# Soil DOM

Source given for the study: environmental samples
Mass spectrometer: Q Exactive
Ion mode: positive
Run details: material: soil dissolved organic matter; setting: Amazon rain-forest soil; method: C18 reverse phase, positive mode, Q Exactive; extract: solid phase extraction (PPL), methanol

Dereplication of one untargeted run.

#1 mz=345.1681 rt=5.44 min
+, below 8%	205.1207 [C13H17O2+ (C7H8O3 lost)] 299.1619 [C19H23O3+ (CH2O2 lost)] 197.0951 [C14H13O+ (C6H12O4 lost)] 221.1321 [C17H17+ (C3H8O5 lost)] 209.0959 [C15H13O+ (C5H12O4 lost)] 345.1699 [C20H25O5+ precursor] 225.1265 [C16H17O+ (C4H8O4 lost)] 249.1274 237.0903 151.0748 [C9H11O2+ (C11H14O3 lost)] 223.1110 [C16H15O+ (C4H10O4 lost)] 294.1238 183.1167 [C14H15+ (C6H10O5 lost)] 185.0955 [C13H13O+ (C7H12O4 lost)] 169.1001 [C13H13+ (C7H12O5 lost)] 193.1003 [C15H13+ (C5H12O5 lost)] 248.1186 195.1161 [C15H15+ (C5H10O5 lost)] 239.1052 [C16H15O2+ (C4H10O3 lost)] 159.0797 [C11H11O+ (C9H14O4 lost)] 207.1162 [C16H15+ (C4H10O5 lost)] 235.0748 211.1465 [C16H19+ (C4H6O5 lost)]
++, 8-33%	291.1364 [C20H19O2+ (3 H2O lost)] 327.1575 [C20H23O4+ (H2O lost)] 263.1416 [C19H19O+ (CH6O4 lost)] 135.0797 [C9H11O+] 267.1367 [C18H19O2+ (C2H6O3 lost)] 253.1576 [C18H21O+ (C2H4O4 lost)] 225.0905 [C15H13O2+ (C5H12O3 lost)] 195.0795 [C14H11O+ (C6H14O4 lost)] 235.1472 [C18H19+ (C2H6O5 lost)] 239.1417 [C17H19O+ (C3H6O4 lost)] 211.1108 [C15H15O+ (C5H10O4 lost)]
+++, above 33% of base peak	309.1466 [C20H21O3+ (2 H2O lost)] 281.1521 [C19H21O2+ (CH2O2 + H2O lost)]
Composition C20H25O5+; not identified further.

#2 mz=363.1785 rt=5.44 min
+, below 8%	225.0905 299.1622 [C19H23O3+ (CH2O2 + H2O lost)] 235.1473 [C18H19+ (C2H8O6 lost)] 239.1421 [C17H19O+ (C3H8O5 lost)] 211.1108 [C15H15O+ (C5H12O5 lost)] 221.1322 249.1271 237.0907 223.1106 187.0746 151.0750 209.0955 197.0952
++, 8-33%	291.1364 [C20H19O2+ (H8O4 lost)] 281.1521 [C19H21O2+ (CH6O4 lost)] 345.1687 [C20H25O5+ (H2O lost)] 263.1419 [C19H19O+ (CH8O5 lost)] 253.1574 [C18H21O+ (C2H6O5 lost)] 267.1364 [C18H19O2+ (C2H8O4 lost)] 135.0797 [C9H11O+] 205.1215 [C13H17O2+ (C7H10O4 lost)]
+++, above 33% of base peak	309.1467 [C20H21O3+ (3 H2O lost)] 327.1574 [C20H23O4+ (2 H2O lost)]
Composition C20H27O6+; not identified further.

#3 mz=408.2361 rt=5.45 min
+, below 8%	373.1246 205.1213 [C13H17O2+] 263.1416 [C19H19O+ (C3H15NO5 lost)] 391.1360 253.1579 345.1325 135.0796 [C9H11O+] 299.1630 [C19H23O3+ (C3H11NO3 lost)]
++, 8-33%	291.1363 [C20H19O2+ (C2H15NO4 lost)] 281.1523 [C19H21O2+ (C3H13NO4 lost)] 373.1643 267.1371 391.1797
+++, above 33% of base peak	309.1467 [C20H21O3+ (C2H13NO3 lost)] 345.1683 [C20H25O5+ (C2H9NO lost)] 327.1572 [C20H23O4+ (C2H11NO2 lost)]
Composition C22H34NO6+; not identified further. Likely class: Prenol lipids.

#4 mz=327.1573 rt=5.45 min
+, below 8%	133.1005 [C10H13+ (C10H10O4 lost)] 189.0538 [C11H9O3+ (C9H14O lost)] 227.1066 [C15H15O2+ (C5H8O2 lost)] 221.1333 187.0750 [C12H11O2+ (C8H12O2 lost)] 161.0959 [C11H13O+ (C9H10O3 lost)] 157.1011 [C12H13+ (C8H10O4 lost)] 107.0850 [C8H11+]
++, 8-33%	267.1382 263.1426 [C19H19O+ (CH2O2 + H2O lost)] 291.1364 [C20H19O2+ (2 H2O lost)] 225.0917 205.1208 [C13H17O2+ (C7H6O2 lost)] 239.1422 [C17H19O+ (C3H4O3 lost)] 203.1061 [C13H15O2+ (C7H8O2 lost)] 117.0907 [C6H13O2+] 253.1583 [C18H21O+ (C2H2O3 lost)] 151.0747 [C9H11O2+ (C11H12O2 lost)] 195.0795 [C14H11O+ (C6H12O3 lost)] 294.1234 [C19H18O3+•] 213.0902 [C14H13O2+ (C6H10O2 lost)] 159.1163 [C12H15+ (C8H8O4 lost)] 197.0952 [C14H13O+ (C6H10O3 lost)] 299.1626 [C19H23O3+ (CO lost)] 211.1108 [C15H15O+ (C5H8O3 lost)] 185.0951 [C13H13O+ (C7H10O3 lost)] 239.1061 [C16H15O2+ (C4H8O2 lost)] 119.0850 [C9H11+] 310.2285 199.1106 [C14H15O+ (C6H8O3 lost)] 235.1470 [C18H19+ (C2H4O4 lost)] 173.0948 [C12H13O+ (C8H10O3 lost)]
+++, above 33% of base peak	309.1470 [C20H21O3+ (H2O lost)] 327.1576 [C20H23O4+ precursor] 135.0797 [C9H11O+ (C11H12O3 lost)] 281.1530 [C19H21O2+ (CH2O2 lost)]
Composition C20H23O4+; not identified further. Co-elutes with 1, which gives this ion as a fragment: possibly formed in the source.

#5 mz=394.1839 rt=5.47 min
+, below 8%	309.1458 145.1007 [C11H13+] 271.1314 [C17H19O3+ (C3H9NO4 lost)] 257.1523 [C17H21O2+ (C3H7NO5 lost)] 359.1131 297.1468 [C19H21O3+ (CH7NO4 lost)] 299.1266 [C18H19O4+ (C2H9NO3 lost)] 197.1317 [C15H17+ (C5H11NO7 lost)] 341.1751 323.1275 [C20H19O4+ (H9NO3 lost)] 359.1826 313.1761 119.0851 [C9H11+] 199.1115 [C14H15O+ (C6H13NO6 lost)] 377.2018
++, 8-33%	331.1522 [C19H23O5+ (CH5NO2 lost)] 315.1574 [C19H23O4+ (CH5NO3 lost)] 253.1219 [C17H17O2+ (C3H11NO5 lost)] 259.1682 [C17H23O2+ (C3H5NO5 lost)] 213.1627 [C16H21+ (C4H7NO7 lost)] 295.1320 [C19H19O3+ (CH9NO4 lost)] 303.1557 223.1474 [C17H19+ (C3H9NO7 lost)] 285.1470 [C18H21O3+ (C2H7NO4 lost)] 225.1631 [C17H21+ (C3H7NO7 lost)] 267.1369 [C18H19O2+ (C2H9NO5 lost)] 239.1426 [C17H19O+ (C3H9NO6 lost)] 227.1424 [C16H19O+ (C4H9NO6 lost)]
+++, above 33% of base peak	359.1477 [C20H23O6+ (H2O + NH3 lost)] 377.1579 [C20H25O7+ (NH3 lost)] 341.1376 [C20H21O5+ (2 H2O + NH3 lost)] 241.1579 [C17H21O+ (C3H7NO6 lost)] 269.1523 [C18H21O2+ (C2H7NO5 lost)] 287.1629 [C18H23O3+ (C2H5NO4 lost)] 394.1852 [C20H28NO7+ precursor] 313.1413 [C19H21O4+ (CH7NO3 lost)]
Ion C20H28NO7+, likely [M+NH4]+ of C20H24O7; structure open.
Ranked candidates for C20H24O7 [M+NH4]+: C=C1CC23CC1CCC2C1(C(=O)O)CCC(=O)C(C)(C(=O)O)C1C3C(=O)O (7%); Demethoxydeacetoxypseudolaric acid b, CC(=CC=CC1(C)OC(=O)C23CC=C(C(=O)O)CCC2(O)C1CC3)C(=O)O (4%); other (89%)

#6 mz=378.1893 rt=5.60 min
+, below 8%	145.1002 [C11H13+] 269.1519 [C18H21O2+ (C2H7NO4 lost)] 315.1570 [C19H23O4+ (CH5NO2 lost)] 279.1368 [C19H19O2+ (CH9NO4 lost)] 307.1316 [C20H19O3+ (H9NO3 lost)] 173.0953 201.0894 251.1420 175.1110
++, 8-33%	221.1162 [C13H17O3+ (C7H11NO3 lost)] 297.1466 [C19H21O3+ (CH7NO3 lost)] 189.0899 [C12H13O2+ (C8H15NO4 lost)] 361.1633 [C20H25O6+ (NH3 lost)] 125.0591 [C7H9O2+]
+++, above 33% of base peak	343.1525 [C20H23O5+ (H2O + NH3 lost)] 325.1417 [C20H21O4+ (2 H2O + NH3 lost)] 151.0747 [C9H11O2+]
Ion C20H28NO6+, likely [M+NH4]+ of C20H24O6; structure open.

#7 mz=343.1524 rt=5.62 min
+, below 8%	241.1580 [C17H21O+ (C3H2O4 lost)] 325.1061 221.1159 [C13H17O3+ (C7H6O2 lost)] 175.1109 [C12H15O+ (C8H8O4 lost)] 201.0898 [C13H13O2+ (C7H10O3 lost)] 269.1526 [C18H21O2+ (C2H2O3 lost)] 135.0800 [C9H11O+] 255.1358 [C17H19O2+ (C3H4O3 lost)] 237.1274 227.1058 [C15H15O2+ (C5H8O3 lost)] 215.1052 [C14H15O2+ (C6H8O3 lost)] 159.0802 [C11H11O+ (C9H12O4 lost)] 131.0852 [C10H11+] 213.1267 [C15H17O+ (C5H6O4 lost)] 165.0902 [C10H13O2+ (C10H10O3 lost)] 187.0733 137.0960 [C9H13O+] 169.1003 [C13H13+ (C7H10O5 lost)] 207.0999 [C12H15O3+ (C8H8O2 lost)] 171.0801 [C12H11O+ (C8H12O4 lost)] 229.1211 [C15H17O2+ (C5H6O3 lost)] 257.1134 255.1010 [C16H15O3+ (C4H8O2 lost)] 211.1096 199.1110 95.0484 205.0842
++, 8-33%	145.1008 [C11H13+ (C9H10O5 lost)] 297.1475 [C19H21O3+ (CH2O2 lost)] 125.0589 [C7H9O2+] 279.1375 [C19H19O2+ (CH2O2 + H2O lost)] 189.0902 [C12H13O2+ (C8H10O3 lost)] 173.0946 [C12H13O+ (C8H10O4 lost)]
+++, above 33% of base peak	325.1422 [C20H21O4+ (H2O lost)] 343.1533 [C20H23O5+ precursor] 151.0746 [C9H11O2+ (C11H12O3 lost)]
Composition C20H23O5+; not identified further.

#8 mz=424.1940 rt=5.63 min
+, below 8%	361.1255 [C19H21O7+ (C2H9NO lost)] 151.0741 [C9H11O2+] 159.0803 [C11H11O+] 353.1364 [C21H21O5+ (H9NO3 lost)]
++, 8-33%	343.1535 [C20H23O5+ (CH7NO3 lost)] 407.1678 [C21H27O8+ (NH3 lost)] 375.1431 [C20H23O7+ (CH7NO lost)] 301.1418 [C18H21O4+ (C3H9NO4 lost)] 201.1267 [C14H17O+] 371.1478 [C21H23O6+ (2 H2O + NH3 lost)] 383.1456 371.1851 227.1422 [C16H19O+ (C5H11NO7 lost)] 361.1628 [C20H25O6+ (CH5NO2 lost)] 407.1272 315.1572 [C19H23O4+ (C2H7NO4 lost)] 283.0938 371.1085 357.1326 [C20H21O6+ (CH9NO2 lost)] 343.1161 [C19H19O6+ (C2H11NO2 lost)] 329.1013 [C18H17O6+ (C3H13NO2 lost)] 121.0643 [C8H9O+] 283.1303 389.1939 255.1001 325.1414 [C20H21O4+ (CH9NO4 lost)] 389.1229 297.1464 [C19H21O3+ (C2H9NO5 lost)] 255.1374 [C17H19O2+ (C4H11NO6 lost)] 199.1107 [C14H15O+] 257.1523 [C17H21O2+ (C4H9NO6 lost)] 347.1471 [C19H23O6+ (C2H7NO2 lost)] 135.0801 [C9H11O+] 311.1259 [C19H19O4+ (C2H11NO4 lost)]
+++, above 33% of base peak	329.1370 [C19H21O5+ (C2H9NO3 lost)] 389.1577 [C21H25O7+ (H2O + NH3 lost)]
Ion C21H30NO8+, likely [M+NH4]+ of C21H26O8; structure open.
Ranked candidates for C21H26O8 [M+NH4]+: Ailantinol A, COC(=O)C(C)C1CC(=O)OC2CC3C(C)=CC(=O)C(O)C3(C)C3C(=O)OCC213 (6%); COC(=O)C(CC=O)C1(C)CCC2C(=O)OC(c3ccoc3)CC2(C)C1C(=O)O (4%); COC(=O)C12OC1CCC1C3(C)CC(C4=CC(=O)OC4O)OC(=O)C3CCC12C (3%); other (87%)

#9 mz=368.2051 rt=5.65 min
++, 8-33%	199.1475 [C15H19+ (C4H11NO6 lost)] 273.1472 [C17H21O3+ (C2H9NO3 lost)] 227.1420 [C16H19O+ (C3H11NO5 lost)] 351.1788 [C19H27O6+ (NH3 lost)] 259.1682 [C17H23O2+ (C2H7NO4 lost)] 287.1267 [C17H19O4+ (C2H11NO2 lost)] 305.1735 [C18H25O4+ (CH5NO2 lost)] 297.1465 [C19H21O3+ (H9NO3 lost)] 245.1527 [C16H21O2+ (C3H9NO4 lost)] 259.1321 [C16H19O3+ (C3H11NO3 lost)] 161.0954 [C11H13O+] 315.1220 243.1361 [C16H19O2+ (C3H11NO4 lost)] 333.0971 199.1109 [C14H15O+ (C5H15NO5 lost)] 217.1577 [C15H21O+ (C4H9NO5 lost)] 291.1244 315.1913 333.2040 305.1025 197.1327 157.1007 [C12H13+] 241.1573 [C17H21O+ (C2H9NO5 lost)] 245.0801 169.1004 [C13H13+ (C6H17NO6 lost)] 191.1057 [C12H15O2+ (C7H15NO4 lost)] 189.0905 [C12H13O2+ (C7H17NO4 lost)] 109.1004 [C8H13+]
+++, above 33% of base peak	333.1683 [C19H25O5+ (H2O + NH3 lost)] 315.1571 [C19H23O4+ (2 H2O + NH3 lost)] 287.1624 [C18H23O3+ (CH7NO3 lost)] 333.1317 291.1582 [C17H23O4+ (C2H7NO2 lost)] 351.1424 269.1526 [C18H21O2+ (CH9NO4 lost)] 305.1366 [C17H21O5+ (C2H9NO lost)]
Ion C19H30NO6+, likely [M+NH4]+ of C19H26O6; structure open.

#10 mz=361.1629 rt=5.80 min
+, below 8%	281.1530 [C19H21O2+ (CH4O4 lost)] 187.1112 [C13H15O+ (C7H10O5 lost)] 119.0848 [C9H11+]
++, 8-33%	269.1523 [C18H21O2+ (C2H4O4 lost)] 269.1158 [C17H17O3+ (C3H8O3 lost)] 315.1208 [C18H19O5+ (C2H6O lost)] 301.1424 [C18H21O4+ (C2H4O2 lost)] 315.1570 [C19H23O4+ (CH2O2 lost)] 325.1421 [C20H21O4+ (2 H2O lost)] 343.1161 343.1896 255.1364 [C17H19O2+ (C3H6O4 lost)] 157.1006 [C12H13+] 251.1419 [C18H19O+ (C2H6O5 lost)] 175.0752 [C11H11O2+ (C9H14O4 lost)] 173.0954 [C12H13O+ (C8H12O5 lost)] 161.0957 [C11H13O+] 241.1582 [C17H21O+ (C3H4O5 lost)] 253.1592 227.1420 [C16H19O+ (C4H6O5 lost)] 253.1207 [C17H17O2+ (C3H8O4 lost)] 191.1049 [C12H15O2+ (C8H10O4 lost)] 247.0953 [C14H15O4+ (C6H10O2 lost)] 287.1610 227.1066 [C15H15O2+ (C5H10O4 lost)] 301.1081 283.1298 239.1066 [C16H15O2+ (C4H10O4 lost)] 105.0694 [C8H9+] 121.0640 [C8H9O+] 189.0901 [C12H13O2+ (C8H12O4 lost)] 211.1111 [C15H15O+ (C5H10O5 lost)] 241.1219 [C16H17O2+ (C4H8O4 lost)]
+++, above 33% of base peak	361.1626 [C20H25O6+ precursor] 343.1527 [C20H23O5+ (H2O lost)] 297.1474 [C19H21O3+ (CH2O2 + H2O lost)]
Ion C20H25O6+, likely [M+H]+ of C20H24O6; structure open.

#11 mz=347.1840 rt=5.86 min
++, 8-33%	347.1830 [C20H27O5+ precursor] 301.1781 [C19H25O3+ (CH2O2 lost)] 255.1741 [C18H23O+ (C2H4O4 lost)] 199.1113 [C14H15O+ (C6H12O4 lost)] 329.1369 251.1423 [C18H19O+ (C2H8O4 lost)] 265.1580 [C19H21O+ (CH6O4 lost)] 269.1525 [C18H21O2+ (C2H6O3 lost)] 293.1522 [C20H21O2+ (3 H2O lost)] 119.0851 [C9H11+] 191.1062 [C12H15O2+ (C8H12O3 lost)] 241.1585 [C17H21O+ (C3H6O4 lost)] 241.1208 [C16H17O2+ (C4H10O3 lost)] 161.0959 [C11H13O+ (C9H14O4 lost)] 175.1110 [C12H15O+ (C8H12O4 lost)] 283.1319 [C18H19O3+ (C2H8O2 lost)] 137.0592 [C8H9O2+] 227.1050 [C15H15O2+ (C5H12O3 lost)] 203.1052 [C13H15O2+ (C7H12O3 lost)] 107.0850 [C8H11+] 237.1638 185.0955 [C13H13O+ (C7H14O4 lost)] 195.1170 227.1416 [C16H19O+ (C4H8O4 lost)] 223.1478 [C17H19+ (C3H8O5 lost)] 135.0798 [C9H11O+] 329.1013 301.1416 [C18H21O4+ (C2H6O lost)] 159.0802 [C11H11O+ (C9H16O4 lost)] 269.1168 [C17H17O3+ (C3H10O2 lost)] 311.1267 121.0644 [C8H9O+]
+++, above 33% of base peak	329.1735 [C20H25O4+ (H2O lost)] 151.0748 [C9H11O2+ (C11H16O3 lost)] 283.1676 [C19H23O2+ (CH2O2 + H2O lost)] 311.1628 [C20H23O3+ (2 H2O lost)]
Composition C20H27O5+; not identified further.

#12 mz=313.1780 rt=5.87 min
+, below 8%	135.0798 [C9H11O+ (C11H14O2 lost)] 161.0955 [C11H13O+ (C9H12O2 lost)] 215.1428 [C15H19O+ (C5H6O2 lost)] 173.0960 [C12H13O+ (C8H12O2 lost)] 225.1264 [C16H17O+ (C4H8O2 lost)] 253.1575 [C18H21O+ (C2H4O2 lost)] 241.1217 [C16H17O2+ (C4H8O lost)] 109.0642 [C7H9O+] 107.0852 [C8H11+] 213.1271 [C15H17O+ (C5H8O2 lost)] 203.1055 [C13H15O2+ (C7H10O lost)] 285.1827 [C19H25O2+ (CO lost)] 149.0955 [C10H13O+ (C10H12O2 lost)] 189.1266 [C13H17O+ (C7H8O2 lost)] 271.1678 [C18H23O2+ (C2H2O lost)] 277.1576 [C20H21O+ (2 H2O lost)] 175.1108 [C12H15O+ (C8H10O2 lost)] 201.1265 [C14H17O+ (C6H8O2 lost)] 211.1106 [C15H15O+ (C5H10O2 lost)] 157.1007 [C12H13+ (C8H12O3 lost)] 159.0798 [C11H11O+ (C9H14O2 lost)] 183.1163 [C14H15+ (C6H10O3 lost)] 229.1214 [C15H17O2+ (C5H8O lost)] 81.0697 [C6H9+] 185.0956 [C13H13O+ (C7H12O2 lost)] 119.0848 [C9H11+ (C11H14O3 lost)] 199.1108 [C14H15O+ (C6H10O2 lost)] 133.1007 [C10H13+ (C10H12O3 lost)] 95.0851 [C7H11+] 249.1632 [C19H21+ (CH2O2 + H2O lost)] 197.1319 [C15H17+ (C5H8O3 lost)] 147.0799 [C10H11O+ (C10H14O2 lost)]
++, 8-33%	267.1729 [C19H23O+ (CH2O2 lost)] 187.1111 [C13H15O+ (C7H10O2 lost)]
+++, above 33% of base peak	313.1782 [C20H25O3+ precursor] 295.1677 [C20H23O2+ (H2O lost)]
Composition C20H25O3+; not identified further.
